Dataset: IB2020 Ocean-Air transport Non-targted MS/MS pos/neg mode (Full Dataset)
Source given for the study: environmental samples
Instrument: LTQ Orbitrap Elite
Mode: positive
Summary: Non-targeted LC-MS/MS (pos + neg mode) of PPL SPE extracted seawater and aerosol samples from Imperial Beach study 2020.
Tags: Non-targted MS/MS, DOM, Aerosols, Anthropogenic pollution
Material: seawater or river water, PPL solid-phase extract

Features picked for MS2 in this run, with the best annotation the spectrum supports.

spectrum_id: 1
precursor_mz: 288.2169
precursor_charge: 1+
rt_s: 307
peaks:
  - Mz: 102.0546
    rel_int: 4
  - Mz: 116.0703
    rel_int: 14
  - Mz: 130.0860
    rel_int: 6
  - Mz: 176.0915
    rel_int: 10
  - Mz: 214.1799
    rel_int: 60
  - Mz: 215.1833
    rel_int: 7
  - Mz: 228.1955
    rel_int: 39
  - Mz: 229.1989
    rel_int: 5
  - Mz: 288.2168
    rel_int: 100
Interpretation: The ion is C15H30NO4+. Likely class: Carboxylic acids and derivatives.

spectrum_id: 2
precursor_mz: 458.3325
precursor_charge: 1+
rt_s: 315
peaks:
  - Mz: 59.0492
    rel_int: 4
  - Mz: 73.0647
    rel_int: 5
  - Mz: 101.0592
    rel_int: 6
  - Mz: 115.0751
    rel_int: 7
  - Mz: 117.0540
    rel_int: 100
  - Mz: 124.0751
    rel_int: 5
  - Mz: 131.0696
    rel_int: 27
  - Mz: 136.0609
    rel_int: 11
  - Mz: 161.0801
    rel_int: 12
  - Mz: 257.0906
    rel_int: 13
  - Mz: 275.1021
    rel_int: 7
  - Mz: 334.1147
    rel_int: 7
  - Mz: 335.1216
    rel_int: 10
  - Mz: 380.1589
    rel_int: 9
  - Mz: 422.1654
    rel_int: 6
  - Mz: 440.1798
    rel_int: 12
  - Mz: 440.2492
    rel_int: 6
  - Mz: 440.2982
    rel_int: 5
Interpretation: The ion is C21H48NO9+. Another ion of the same compound would help confirm this.

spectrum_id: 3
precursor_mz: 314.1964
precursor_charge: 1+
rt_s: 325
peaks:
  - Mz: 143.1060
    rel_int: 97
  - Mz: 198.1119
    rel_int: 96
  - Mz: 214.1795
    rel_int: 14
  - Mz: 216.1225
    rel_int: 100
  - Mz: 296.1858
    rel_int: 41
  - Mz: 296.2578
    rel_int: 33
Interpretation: Main product ions: 216.1225 C10H18NO4+, 143.1060 C8H15O2+. The ion is C16H28NO5+.

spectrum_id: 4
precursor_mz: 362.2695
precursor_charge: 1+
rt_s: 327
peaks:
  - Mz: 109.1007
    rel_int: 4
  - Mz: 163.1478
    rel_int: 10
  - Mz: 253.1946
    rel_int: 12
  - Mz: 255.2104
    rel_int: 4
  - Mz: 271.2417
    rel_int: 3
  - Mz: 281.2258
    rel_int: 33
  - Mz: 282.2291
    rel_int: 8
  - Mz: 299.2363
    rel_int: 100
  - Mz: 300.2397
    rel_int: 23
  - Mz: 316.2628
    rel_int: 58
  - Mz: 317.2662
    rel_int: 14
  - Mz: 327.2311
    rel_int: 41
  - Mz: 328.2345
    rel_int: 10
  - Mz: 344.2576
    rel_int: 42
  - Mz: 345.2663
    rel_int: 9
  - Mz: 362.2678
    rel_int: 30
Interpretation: Fragments: 316.2628 C21H34NO+, 299.2363 C21H31O+. The ion is C22H36NO3+.

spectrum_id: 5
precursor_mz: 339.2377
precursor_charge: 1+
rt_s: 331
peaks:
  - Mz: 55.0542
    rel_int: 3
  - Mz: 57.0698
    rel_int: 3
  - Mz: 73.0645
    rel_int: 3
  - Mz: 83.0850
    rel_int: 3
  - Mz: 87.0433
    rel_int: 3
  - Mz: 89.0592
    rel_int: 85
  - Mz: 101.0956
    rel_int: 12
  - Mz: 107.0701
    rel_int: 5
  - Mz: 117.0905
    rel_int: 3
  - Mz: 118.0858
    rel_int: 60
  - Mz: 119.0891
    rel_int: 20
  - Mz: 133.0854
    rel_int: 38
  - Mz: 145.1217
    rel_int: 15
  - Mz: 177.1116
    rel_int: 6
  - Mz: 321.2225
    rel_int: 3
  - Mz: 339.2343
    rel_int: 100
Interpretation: Fragments: 177.1116 C8H17O4+, 145.1217 C8H17O2+, 133.0854 C6H13O3+, 107.0701 C4H11O3+, 101.0956 C6H13O+, 89.0592 C4H9O2+. The ion is C16H35O7+. Likely class: Organooxygen compounds.

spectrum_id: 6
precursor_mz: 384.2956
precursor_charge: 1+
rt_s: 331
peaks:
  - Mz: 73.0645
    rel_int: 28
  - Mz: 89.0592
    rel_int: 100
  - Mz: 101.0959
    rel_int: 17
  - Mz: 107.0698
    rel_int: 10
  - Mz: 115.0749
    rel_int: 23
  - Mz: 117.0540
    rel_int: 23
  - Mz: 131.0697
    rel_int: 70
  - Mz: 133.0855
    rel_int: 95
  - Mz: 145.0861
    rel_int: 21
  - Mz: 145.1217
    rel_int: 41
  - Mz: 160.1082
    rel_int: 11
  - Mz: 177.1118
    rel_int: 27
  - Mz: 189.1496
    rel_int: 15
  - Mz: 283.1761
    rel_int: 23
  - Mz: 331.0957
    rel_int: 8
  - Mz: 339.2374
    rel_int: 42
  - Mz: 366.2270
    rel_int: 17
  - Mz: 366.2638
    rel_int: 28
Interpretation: Main product ions: 133.0855 C6H13O3+, 89.0592 C4H9O2+. Ion C18H42NO7+, likely [M+NH4]+ of C18H38O7; structure open. Likely class: Organooxygen compounds.
Candidates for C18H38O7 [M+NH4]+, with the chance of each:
  CCCCOCCOCCOCCOCCOCCOCCOCC: 0.18
  none of these: 0.82

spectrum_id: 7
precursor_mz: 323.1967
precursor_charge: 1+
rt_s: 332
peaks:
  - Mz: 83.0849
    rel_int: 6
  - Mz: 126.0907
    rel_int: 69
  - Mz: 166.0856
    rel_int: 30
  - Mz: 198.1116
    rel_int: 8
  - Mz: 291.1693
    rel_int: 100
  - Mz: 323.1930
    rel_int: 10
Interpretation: Fragment formulas: 291.1693 C16H23N2O3+, 198.1116 C10H16NO3+, 166.0856 C9H12NO2+, 126.0907 C7H12NO+, 83.0849 C6H11+. Ion C17H27N2O4+, likely [M+H]+ of C17H26N2O4; structure open.

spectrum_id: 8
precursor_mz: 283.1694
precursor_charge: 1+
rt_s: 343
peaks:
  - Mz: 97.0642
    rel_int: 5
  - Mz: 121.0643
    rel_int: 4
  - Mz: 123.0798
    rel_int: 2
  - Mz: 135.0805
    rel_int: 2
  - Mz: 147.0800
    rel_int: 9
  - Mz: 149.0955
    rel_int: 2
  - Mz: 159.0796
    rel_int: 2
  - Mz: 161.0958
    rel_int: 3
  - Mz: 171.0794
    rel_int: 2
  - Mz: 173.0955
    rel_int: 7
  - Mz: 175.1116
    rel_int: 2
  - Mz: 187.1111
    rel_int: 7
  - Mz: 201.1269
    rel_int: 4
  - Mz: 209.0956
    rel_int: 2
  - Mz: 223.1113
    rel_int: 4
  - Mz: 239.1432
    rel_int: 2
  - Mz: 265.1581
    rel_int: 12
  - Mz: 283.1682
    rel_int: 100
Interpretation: Peaks explained: 265.1581 C19H21O+, 147.0800 C10H11O+. The ion is C19H23O2+. Likely class: Steroids and steroid derivatives.
Candidates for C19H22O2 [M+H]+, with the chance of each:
  CC12C=CC(=O)C=C1CCC1=C2CCC2(C)C(=O)CCC12: 0.30
  none of these: 0.70

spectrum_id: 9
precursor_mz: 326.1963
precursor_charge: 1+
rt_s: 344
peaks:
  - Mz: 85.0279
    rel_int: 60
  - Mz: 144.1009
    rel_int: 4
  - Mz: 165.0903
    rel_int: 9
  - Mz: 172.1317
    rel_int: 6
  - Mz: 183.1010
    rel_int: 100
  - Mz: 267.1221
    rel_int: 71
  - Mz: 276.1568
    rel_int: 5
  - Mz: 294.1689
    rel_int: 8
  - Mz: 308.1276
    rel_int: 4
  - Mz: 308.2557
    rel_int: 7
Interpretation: Level 3: CAR 10:3;O | C17H27NO5 | [M+H]+.

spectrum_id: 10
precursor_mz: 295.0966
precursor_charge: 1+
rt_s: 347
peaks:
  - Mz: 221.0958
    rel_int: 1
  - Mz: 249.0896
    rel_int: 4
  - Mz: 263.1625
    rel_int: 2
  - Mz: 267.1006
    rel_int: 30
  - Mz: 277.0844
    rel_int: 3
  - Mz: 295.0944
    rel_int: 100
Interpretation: Fragment formulas: 277.0844 C18H13O3+, 267.1006 C17H15O3+, 249.0896 C17H13O2+, 221.0958 C16H13O+. The ion is C18H15O4+.

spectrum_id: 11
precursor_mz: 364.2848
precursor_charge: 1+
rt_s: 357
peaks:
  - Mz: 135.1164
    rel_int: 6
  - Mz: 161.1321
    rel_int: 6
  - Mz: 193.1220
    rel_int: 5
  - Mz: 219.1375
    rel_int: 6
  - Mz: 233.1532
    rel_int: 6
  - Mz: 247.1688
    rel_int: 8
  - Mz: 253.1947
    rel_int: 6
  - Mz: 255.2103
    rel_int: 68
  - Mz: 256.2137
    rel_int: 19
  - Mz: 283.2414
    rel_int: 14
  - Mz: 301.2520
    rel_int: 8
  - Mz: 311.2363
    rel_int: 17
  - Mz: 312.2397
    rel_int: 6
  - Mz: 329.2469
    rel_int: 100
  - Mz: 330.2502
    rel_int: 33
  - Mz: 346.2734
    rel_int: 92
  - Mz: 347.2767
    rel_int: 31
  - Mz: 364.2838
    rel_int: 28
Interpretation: The ion is C22H38NO3+. Likely class: Steroids and steroid derivatives.

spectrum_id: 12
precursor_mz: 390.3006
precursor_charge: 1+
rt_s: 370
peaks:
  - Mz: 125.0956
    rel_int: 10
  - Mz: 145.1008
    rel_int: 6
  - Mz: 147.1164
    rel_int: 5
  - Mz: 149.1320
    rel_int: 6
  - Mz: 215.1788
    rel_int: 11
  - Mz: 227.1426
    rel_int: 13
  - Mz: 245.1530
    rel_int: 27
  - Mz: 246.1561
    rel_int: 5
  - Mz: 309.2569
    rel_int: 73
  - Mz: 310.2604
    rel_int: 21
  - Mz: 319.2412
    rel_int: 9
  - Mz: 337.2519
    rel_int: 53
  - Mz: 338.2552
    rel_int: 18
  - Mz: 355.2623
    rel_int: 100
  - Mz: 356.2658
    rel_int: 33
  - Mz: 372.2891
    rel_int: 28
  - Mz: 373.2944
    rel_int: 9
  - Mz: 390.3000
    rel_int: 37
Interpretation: Assigned ions: 355.2623 C24H35O2+, 309.2569 C23H33+. The ion is C24H40NO3+. Likely class: Steroids and steroid derivatives.

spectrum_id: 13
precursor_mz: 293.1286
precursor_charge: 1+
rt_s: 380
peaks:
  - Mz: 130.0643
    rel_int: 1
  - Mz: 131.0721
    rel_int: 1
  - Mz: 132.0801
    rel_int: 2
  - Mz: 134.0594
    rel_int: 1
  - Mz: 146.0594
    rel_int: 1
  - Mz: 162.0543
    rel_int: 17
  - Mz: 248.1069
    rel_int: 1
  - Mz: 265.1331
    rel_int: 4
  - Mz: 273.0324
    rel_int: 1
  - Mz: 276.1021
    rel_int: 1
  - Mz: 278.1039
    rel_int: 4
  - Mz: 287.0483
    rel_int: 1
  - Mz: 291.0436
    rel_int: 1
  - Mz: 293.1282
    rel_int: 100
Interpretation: Fragments: 265.1331 C17H17N2O+, 162.0543 C9H8NO2+, 146.0594 C9H8NO+, 134.0594 C8H8NO+, 132.0801 C9H10N+, 130.0643 C9H8N+. Ion C18H17N2O2+, likely [M+H]+ of C18H16N2O2; structure open. Likely class: Indoles and derivatives.

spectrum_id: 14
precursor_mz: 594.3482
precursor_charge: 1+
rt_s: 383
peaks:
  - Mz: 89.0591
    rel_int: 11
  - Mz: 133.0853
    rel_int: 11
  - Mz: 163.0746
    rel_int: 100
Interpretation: Peaks explained: 163.0746 C10H11O2+, 133.0853 C6H13O3+, 89.0591 C4H9O2+. Ion C28H52NO12+, likely [M+NH4]+ of C28H48O12; structure open. Likely class: Benzene and substituted derivatives.
Candidates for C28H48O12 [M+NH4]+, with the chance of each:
  O=C(Cc1ccccc1)OCCOCCOCCOCCOCCOCCOCCOCCOCCOCCO (in silico): 0.21
  O=C(CCOCCOCCOCCOCCOCCOCCOCCOCCOCCO)OCc1ccccc1: 0.04
  none of these: 0.75

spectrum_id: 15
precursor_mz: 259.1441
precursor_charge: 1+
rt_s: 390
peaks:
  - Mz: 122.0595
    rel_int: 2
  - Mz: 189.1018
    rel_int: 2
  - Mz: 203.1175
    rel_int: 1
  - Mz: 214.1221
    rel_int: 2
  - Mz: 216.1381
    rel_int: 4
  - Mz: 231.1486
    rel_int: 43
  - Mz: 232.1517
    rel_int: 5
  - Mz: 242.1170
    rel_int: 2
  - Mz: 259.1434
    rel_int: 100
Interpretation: Assigned ions: 242.1170 C15H16NO2+, 231.1486 C14H19N2O+, 216.1381 C14H18NO+, 214.1221 C14H16NO+, 189.1018 C11H13N2O+, 122.0595 C7H8NO+. The ion is C15H19N2O2+.

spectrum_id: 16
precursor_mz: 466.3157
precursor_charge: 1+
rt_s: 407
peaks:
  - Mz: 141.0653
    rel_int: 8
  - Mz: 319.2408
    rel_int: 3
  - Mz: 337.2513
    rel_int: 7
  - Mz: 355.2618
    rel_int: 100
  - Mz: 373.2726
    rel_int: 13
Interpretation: Fragments: 373.2726 C24H37O3+, 355.2618 C24H35O2+, 337.2513 C24H33O+. The ion is C26H44NO6+. Likely class: Steroids and steroid derivatives.

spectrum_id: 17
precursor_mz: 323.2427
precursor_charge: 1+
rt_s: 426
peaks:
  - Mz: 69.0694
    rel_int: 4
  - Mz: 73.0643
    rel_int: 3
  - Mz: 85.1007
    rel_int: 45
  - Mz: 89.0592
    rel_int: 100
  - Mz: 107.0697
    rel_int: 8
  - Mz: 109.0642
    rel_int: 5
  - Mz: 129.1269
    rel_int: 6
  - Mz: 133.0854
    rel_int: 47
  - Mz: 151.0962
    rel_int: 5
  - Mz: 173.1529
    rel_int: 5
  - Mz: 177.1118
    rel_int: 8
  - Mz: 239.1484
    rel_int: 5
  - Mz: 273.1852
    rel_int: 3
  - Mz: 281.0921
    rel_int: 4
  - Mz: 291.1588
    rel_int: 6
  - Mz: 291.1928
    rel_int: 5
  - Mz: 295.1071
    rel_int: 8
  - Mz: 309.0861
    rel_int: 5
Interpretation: Ion C16H35O6+, likely [M+H]+ of C16H34O6; structure open. Likely class: Organooxygen compounds.
Candidates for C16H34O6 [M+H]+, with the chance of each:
  2-[2-[2-[2-(2-hexoxyethoxy)ethoxy]ethoxy]ethoxy]ethanol, CCCCCCOCCOCCOCCOCCOCCO: 0.49
  CC(C)CCCOCCOCCOCCOCCOCCO: 0.13
  CCC(C)CCOCCOCCOCCOCCOCCO: 0.10
  none of these: 0.28

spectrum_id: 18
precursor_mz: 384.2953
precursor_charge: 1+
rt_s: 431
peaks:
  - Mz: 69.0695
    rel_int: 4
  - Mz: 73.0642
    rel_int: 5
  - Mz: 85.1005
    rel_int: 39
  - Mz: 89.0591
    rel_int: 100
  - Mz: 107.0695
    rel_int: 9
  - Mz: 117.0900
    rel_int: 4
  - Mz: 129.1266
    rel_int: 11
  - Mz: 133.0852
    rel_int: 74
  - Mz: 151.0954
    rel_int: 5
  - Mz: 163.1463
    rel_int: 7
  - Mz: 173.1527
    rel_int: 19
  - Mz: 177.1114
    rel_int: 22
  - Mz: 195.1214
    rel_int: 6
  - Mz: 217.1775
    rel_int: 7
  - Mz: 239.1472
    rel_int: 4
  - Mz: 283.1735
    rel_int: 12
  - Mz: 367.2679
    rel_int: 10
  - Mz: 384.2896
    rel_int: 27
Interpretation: Fragments: 133.0852 C6H13O3+, 89.0591 C4H9O2+. Ion C18H42NO7+, likely [M+NH4]+ of C18H38O7; structure open. Likely class: Organooxygen compounds.
Candidates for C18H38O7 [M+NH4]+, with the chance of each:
  CCCCCCOCCOCCOCCOCCOCCOCCO: 0.16
  CCC(C)CCOCCOCCOCCOCCOCCOCCO: 0.10
  CC(C)CCCOCCOCCOCCOCCOCCOCCO (in silico): 0.04
  none of these: 0.70

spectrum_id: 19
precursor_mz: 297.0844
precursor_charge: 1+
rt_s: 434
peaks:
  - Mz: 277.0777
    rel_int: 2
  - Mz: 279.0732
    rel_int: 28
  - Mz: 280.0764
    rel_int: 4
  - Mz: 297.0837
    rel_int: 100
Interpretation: Fragment formulas: 279.0732 C14H10F3N2O+, 277.0777 C14H11F2N2O2+. [M+H]+ of C14H11F3N2O2: Flunixin, Cc1c(Nc2ncccc2C(=O)O)cccc1C(F)(F)F. Likely class: Benzene and substituted derivatives.
Candidates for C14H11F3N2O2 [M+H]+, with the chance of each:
  Flunixin, Cc1c(Nc2ncccc2C(=O)O)cccc1C(F)(F)F: 0.96
  none of these: 0.04

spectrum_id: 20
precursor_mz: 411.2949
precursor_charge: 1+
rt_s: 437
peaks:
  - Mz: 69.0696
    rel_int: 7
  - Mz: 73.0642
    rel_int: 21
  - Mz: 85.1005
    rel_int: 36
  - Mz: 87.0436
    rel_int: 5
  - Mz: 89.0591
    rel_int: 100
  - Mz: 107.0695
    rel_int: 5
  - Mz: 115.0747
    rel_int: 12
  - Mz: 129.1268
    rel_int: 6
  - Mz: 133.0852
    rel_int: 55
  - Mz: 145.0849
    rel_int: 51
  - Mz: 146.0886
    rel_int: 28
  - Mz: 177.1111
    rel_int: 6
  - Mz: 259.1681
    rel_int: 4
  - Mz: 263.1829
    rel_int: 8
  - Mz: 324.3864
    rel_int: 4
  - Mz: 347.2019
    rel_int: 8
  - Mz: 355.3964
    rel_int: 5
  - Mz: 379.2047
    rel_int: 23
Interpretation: Peaks explained: 133.0852 C6H13O3+, 89.0591 C4H9O2+. Ion C20H43O8+, likely [M+H]+ of C20H42O8; structure open. Likely class: Organooxygen compounds.
Candidates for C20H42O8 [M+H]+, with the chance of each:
  CCCCCCOCCOCCOCCOCCOCCOCCOCCO: 0.39
  CCC(C)CCOCCOCCOCCOCCOCCOCCOCCO: 0.06
  none of these: 0.55
